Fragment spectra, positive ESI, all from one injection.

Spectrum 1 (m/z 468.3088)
top (>60%)	327.2883 [C20H39O3+]	468.3074 [precursor]
high (25-60%)	450.2947 [C22H45NO6P+ (H2O lost)]
mid (5-25%)	155.0131	296.2907	328.2935
low (<5%)	189.1261	327.2354	329.2983	407.2613
Result: Fragments are those of a lysophosphatidylethanolamine. Mass fits LPE 17:0, C22H46NO7P, as [M+H]+. RT 466 s.

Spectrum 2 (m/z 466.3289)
top (>60%)	466.3287 [precursor]
high (25-60%)	294.3144 [C20H40N+]
mid (5-25%)	295.3172	312.3258 [C20H42NO+]
low (<5%)	198.0506	313.3263	392.2925	423.2882	425.2996 [C21H46O6P+ (C2H3N lost)]	448.3183 [C23H47NO5P+ (H2O lost)]
Result: C23H49NO6P+; most likely C23H48NO6P as [M+H]+. No structure assigned. RT 517 s.
Candidates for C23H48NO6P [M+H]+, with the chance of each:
CCCCCCCCC=CCCCCCCCCNCCOP(=O)(O)OCC(O)CO (in silico) (9%)
not listed (91%)

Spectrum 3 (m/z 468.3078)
top (>60%)	327.2886 [C20H39O3+]	468.3080 [precursor]
mid (5-25%)	296.2932 [C19H38NO+]	313.2762	328.2912	407.2546 [C20H40O6P+ (C2H7NO lost)]	423.2850 [C21H44O6P+ (CH3NO lost)]	450.2967 [C22H45NO6P+ (H2O lost)]	466.3282
low (<5%)	173.0195 [C3H10O6P+]
Result: lysophosphatidylethanolamine; LPE 17:0; C22H46NO7P; [M+H]+. RT 474 s.

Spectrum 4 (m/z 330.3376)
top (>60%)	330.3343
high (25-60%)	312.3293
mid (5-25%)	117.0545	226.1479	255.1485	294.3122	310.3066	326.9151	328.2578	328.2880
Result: No annotation. RT 484 s.

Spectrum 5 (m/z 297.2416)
top (>60%)	279.2309 [C18H31O2+ (H2O lost)]
high (25-60%)	297.2415 [precursor]
mid (5-25%)	99.0791 [C6H11O+]	145.1014 [C11H13+]	147.1150	163.1472 [C12H19+]	181.1557	243.2097 [C18H27+ (3 H2O lost)]	261.2206 [C18H29O+ (2 H2O lost)]	280.2351
Result: C18H33O3+; most likely C18H32O3 as [M+H]+. No structure assigned. Likely class: Fatty Acyls. RT 494 s.

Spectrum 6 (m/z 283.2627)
top (>60%)	163.1483	247.2417 [C18H31+ (2 H2O lost)]	265.2504 [C18H33O+ (H2O lost)]	283.2628 [precursor]
high (25-60%)	97.0645 [C6H9O+]	121.0996	125.0938	129.0921	149.1317 [C11H17+]	153.1269 [C10H17O+]
Result: The ion is C18H35O2+. RT 508 s.

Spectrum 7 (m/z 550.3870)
top (>60%)	184.0726 [C5H15NO4P+]	550.3881 [precursor]
mid (5-25%)	86.0966 [C5H12N+]	104.1070 [C5H14NO+]	124.9974	185.0748	367.3196 [C23H43O3+]
low (<5%)	258.1084	411.3633	532.3756 [C28H55NO6P+ (H2O lost)]
Result: LPC 20:1, C28H56NO7P, [M+H]+; lysophosphatidylcholine by its class-specific fragments. Double-bond position and branching are not determined. RT 515 s.

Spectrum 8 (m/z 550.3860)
top (>60%)	184.0730 [C5H15NO4P+]	550.3859 [precursor]
mid (5-25%)	104.1069 [C5H14NO+]	124.9995 [C2H6O4P+]	185.0748
low (<5%)	86.0950	106.0490	367.3174	532.3802	547.3564
Result: Lipid: LPC 20:1 (C28H56NO7P, [M+H]+). The chain is known only by its carbons and double bonds. RT 518 s.

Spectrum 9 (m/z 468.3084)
top (>60%)	327.2895	468.3074 [precursor]
high (25-60%)	450.2960 [C22H45NO6P+ (H2O lost)]
mid (5-25%)	155.0102 [C3H8O5P+]	296.2916	328.2896	407.2632
low (<5%)	125.0041	201.2496	297.2979
Result: LPE 17:0, C22H46NO7P, [M+H]+; lysophosphatidylethanolamine by its class-specific fragments. The spectrum gives chain length, not branching or attachment site. RT 467 s.

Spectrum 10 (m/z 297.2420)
top (>60%)	279.2312 [C18H31O2+ (H2O lost)]
mid (5-25%)	81.0689 [C6H9+]	83.0858 [C6H11+]	95.0865	99.0792 [C6H11O+]	121.1007 [C9H13+]	136.9295	161.1318 [C12H17+]	280.2341	297.2430 [precursor]
Result: The ion is C18H33O3+. RT 493 s.

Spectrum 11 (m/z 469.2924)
top (>60%)	155.0091 [C3H8O5P+]	469.2918 [precursor]
high (25-60%)	98.9830 [H4O4P+]	173.0196 [C3H10O6P+]	229.0474
mid (5-25%)	97.1004 [C7H13+]	297.2732	395.2530 [C19H40O6P+ (C3H6O2 lost)]	467.3687
low (<5%)	153.1631 [C11H21+]
Result: [M+H]+ of LPG O-16:1, C22H45O8P. RT 494 s.

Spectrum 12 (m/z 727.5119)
top (>60%)	375.2497 [C21H36NaO4+]
mid (5-25%)	372.2427 [C27H32O+•]	372.7437	376.2528	548.3705
low (<5%)	196.1106	335.1867	373.2455	377.2586	548.8771
Result: The ion is C42H72NaO8+. RT 506 s.

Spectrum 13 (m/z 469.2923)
top (>60%)	155.0094 [C3H8O5P+]
high (25-60%)	229.0465 [C6H14O7P+]	469.2899 [precursor]
mid (5-25%)	97.1008 [C7H13+]	98.9845 [H4O4P+]	173.0195 [C3H10O6P+]	230.0518	297.2790	395.2556
low (<5%)	75.0421
Result: [M+H]+ of LPG O-16:1, C22H45O8P. RT 495 s.

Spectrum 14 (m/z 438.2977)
top (>60%)	438.2973 [precursor]
high (25-60%)	266.2838 [C18H36N+]
mid (5-25%)	155.0092 [C3H8O5P+]	267.2881	284.2941 [C18H38NO+]	364.2612	420.2859 [C21H43NO5P+ (H2O lost)]
low (<5%)	142.0247	285.2971	395.2604
Result: [M+H]+ of C21H44NO6P. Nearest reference: LPE O-16:1; the fit is partial. The chain is known only by its carbons and double bonds. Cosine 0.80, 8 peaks. RT 464 s.

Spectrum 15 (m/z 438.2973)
top (>60%)	438.2977 [precursor]
high (25-60%)	266.2841 [C18H36N+]
mid (5-25%)	267.2881	284.2936 [C18H38NO+]
low (<5%)	155.0104 [C3H8O5P+]	285.2971	364.2606 [C18H39NO4P+ (C3H6O2 lost)]	395.2542	420.2869 [C21H43NO5P+ (H2O lost)]	421.2945
Result: [M+H]+ of C21H44NO6P. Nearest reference: LPE O-16:1; the fit is partial. Double-bond position and branching are not determined. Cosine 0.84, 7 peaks. RT 463 s.

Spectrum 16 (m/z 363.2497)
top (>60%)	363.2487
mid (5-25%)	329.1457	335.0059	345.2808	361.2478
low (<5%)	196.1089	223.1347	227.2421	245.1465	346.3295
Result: No annotation. RT 505 s.

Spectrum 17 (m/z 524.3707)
top (>60%)	524.3708 [precursor]
high (25-60%)	184.0729 [C5H15NO4P+]
mid (5-25%)	104.1066 [C5H14NO+]	341.3042 [C21H41O3+]
low (<5%)	106.0492	124.9995 [C2H6O4P+]	185.0761	342.3072	421.2719	506.3599 [C26H53NO6P+ (H2O lost)]
Result: LPC 18:0, C26H54NO7P, [M+H]+; lysophosphatidylcholine by its class-specific fragments. RT 505 s.

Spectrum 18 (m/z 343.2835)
top (>60%)	279.2303 [C18H31O2+ (C2H8O2 lost)]
high (25-60%)	261.2213	297.2431
mid (5-25%)	81.0694 [C6H9+]	95.0854 [C7H11+]	109.1012 [C8H13+]	121.1015 [C9H13+]	123.1168 [C9H15+]	325.2704	343.2864 [precursor]
Result: The ion is C20H39O4+. RT 473 s.

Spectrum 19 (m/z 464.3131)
top (>60%)	464.3129 [precursor]
high (25-60%)	292.2995 [C20H38N+]
mid (5-25%)	293.3015	310.3109	446.3004 [C23H45NO5P+ (H2O lost)]
low (<5%)	142.0260 [C2H9NO4P+]	155.0091 [C3H8O5P+]	313.2722 [C19H37O3+]	327.2913	390.2776
Result: C23H47NO6P+; most likely C23H46NO6P as [M+H]+. No structure assigned. Likely class: Glycerophospholipids. RT 476 s.
Candidates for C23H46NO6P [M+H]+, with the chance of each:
CCCCCC=CCC=CCCCCCCCCNCCOP(=O)(O)OCC(O)CO (in silico) (14%)
not listed (86%)

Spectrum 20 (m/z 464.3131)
top (>60%)	464.3130 [precursor]
high (25-60%)	292.2993 [C20H38N+]
mid (5-25%)	293.3008	310.3100 [C20H40NO+]	446.3035
low (<5%)	155.0091 [C3H8O5P+]	173.0209 [C3H10O6P+]	313.2745	390.2762 [C20H41NO4P+ (C3H6O2 lost)]	421.2694
Result: LPE O-18:2, C23H46NO6P, [M+H]+ (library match). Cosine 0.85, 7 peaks. RT 477 s.

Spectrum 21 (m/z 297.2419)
top (>60%)	279.2312 [C18H31O2+ (H2O lost)]
high (25-60%)	297.2413 [precursor]
mid (5-25%)	99.0794 [C6H11O+]	147.1157 [C11H15+]	163.1475 [C12H19+]	165.1268 [C11H17O+]	181.1579 [C12H21O+]	243.2084	261.2240	280.2332
Result: C18H33O3+; most likely C18H32O3 as [M+H]+. No structure assigned. Likely class: Fatty Acyls. RT 495 s.

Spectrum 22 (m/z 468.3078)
top (>60%)	327.2880 [C20H39O3+]	468.3069 [precursor]
high (25-60%)	466.3293
mid (5-25%)	155.0087 [C3H8O5P+]	296.2963	313.2736 [C19H37O3+]	328.2915	407.2554 [C20H40O6P+ (C2H7NO lost)]	423.2835 [C21H44O6P+ (CH3NO lost)]	450.2973 [C22H45NO6P+ (H2O lost)]
Result: Fragments are those of a lysophosphatidylethanolamine. Mass fits LPE 17:0, C22H46NO7P, as [M+H]+. Branching and the place of the chain on the backbone are not determined. RT 473 s.

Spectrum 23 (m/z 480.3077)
top (>60%)	339.2890 [C21H39O3+]	480.3081 [precursor]
high (25-60%)	462.2971 [C23H45NO6P+ (H2O lost)]
mid (5-25%)	308.2940 [C20H38NO+]	340.2920
low (<5%)	198.0524	216.0618	341.2973	419.2568	463.3011
Result: [M+H]+ of LPE 18:1, C23H46NO7P (rule-based lipid annotation). Double-bond position and branching are not determined. RT 462 s.

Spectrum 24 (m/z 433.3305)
top (>60%)	255.2104 [C19H27+]	273.2212 [C19H29O+]	433.3299 [precursor]
high (25-60%)	415.3182 [C27H43O3+ (H2O lost)]	416.3199
mid (5-25%)	121.1019	129.0773	147.1170 [C11H15+]	161.1291	256.2096
Result: The ion is C27H45O4+. RT 494 s.
Candidates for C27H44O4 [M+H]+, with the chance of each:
CC1COC(C2(O)OC3CC4C5CCC6CC(O)CCC6(C)C5CCC4(C)C3C2C)C1 (8%)
Barbourgenin, CC1C2C(CC3C4CCC5CC(O)CCC5(C)C4CCC32C)OC12CCC(CO)CO2 (8%)
CC1COC2(OC3CC4C5CCC6CC(O)CCC6(C)C5CCC4(C)C3C2C)C1CO (7%)
CC1COC2(OC3CC4C5CCC6CC(O)CCC6(C)C5CCC4(C)C3C2C)C(O)C1 (5%)
not listed (72%)

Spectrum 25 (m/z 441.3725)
top (>60%)	441.3718 [precursor]
high (25-60%)	423.3605 [C30H47O+ (H2O lost)]
mid (5-25%)	95.0857 [C7H11+]	119.0843 [C9H11+]	133.1010 [C10H13+]	135.1168 [C10H15+]	193.1568	203.1794 [C15H23+]	247.2047 [C17H27O+]	424.3658
Result: The ion is C30H49O2+. RT 489 s.

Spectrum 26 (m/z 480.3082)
top (>60%)	339.2883 [C21H39O3+]	480.3091 [precursor]
mid (5-25%)	216.0625 [C5H15NO6P+]	308.2943 [C20H38NO+]	309.2960	340.2921	419.2542 [C21H40O6P+ (C2H7NO lost)]	462.3006
low (<5%)	155.0112	198.0493
Result: LPE 18:1, C23H46NO7P, [M+H]+; lysophosphatidylethanolamine by its class-specific fragments. Double-bond position and branching are not determined. RT 460 s.

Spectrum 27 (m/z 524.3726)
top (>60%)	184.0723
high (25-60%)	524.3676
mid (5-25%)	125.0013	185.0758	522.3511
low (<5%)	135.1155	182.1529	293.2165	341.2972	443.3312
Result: Unknown. RT 495 s.

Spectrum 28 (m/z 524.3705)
top (>60%)	184.0726 [C5H15NO4P+]	524.3699 [precursor]
mid (5-25%)	104.1065 [C5H14NO+]	124.9989 [C2H6O4P+]	341.3043 [C21H41O3+]
low (<5%)	86.0959	185.0757	258.1097	342.3047	506.3594 [C26H53NO6P+ (H2O lost)]
Result: Fragments are those of a lysophosphatidylcholine. Mass fits LPC 18:0, C26H54NO7P, as [M+H]+. The spectrum gives chain length, not branching or attachment site. RT 508 s.

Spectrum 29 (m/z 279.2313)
top (>60%)	279.2311 [precursor]
mid (5-25%)	81.0695 [C6H9+]	95.0848 [C7H11+]	99.0787	137.1310 [C10H17+]	147.1158 [C11H15+]	165.1275 [C11H17O+]	195.1372 [C12H19O2+ (C6H12 lost)]	209.1479	261.2210 [C18H29O+ (H2O lost)]
Result: The ion is C18H31O2+. RT 495 s.

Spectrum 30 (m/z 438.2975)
top (>60%)	266.2840 [C18H36N+]	438.2971 [precursor]
mid (5-25%)	155.0103 [C3H8O5P+]	267.2876	284.2933 [C18H38NO+]	364.2606 [C18H39NO4P+ (C3H6O2 lost)]	420.2876
low (<5%)	142.0269	198.0519 [C5H13NO5P+]	285.2945
Result: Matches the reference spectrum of LPE O-16:1: C21H44NO6P, ion [M+H]+. The chain is known only by its carbons and double bonds. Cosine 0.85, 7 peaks. RT 462 s.

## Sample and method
Organism: Mus musculus
Mass spectrometer: maXis
Sample metadata: health: autism spectrum disorder model
Study: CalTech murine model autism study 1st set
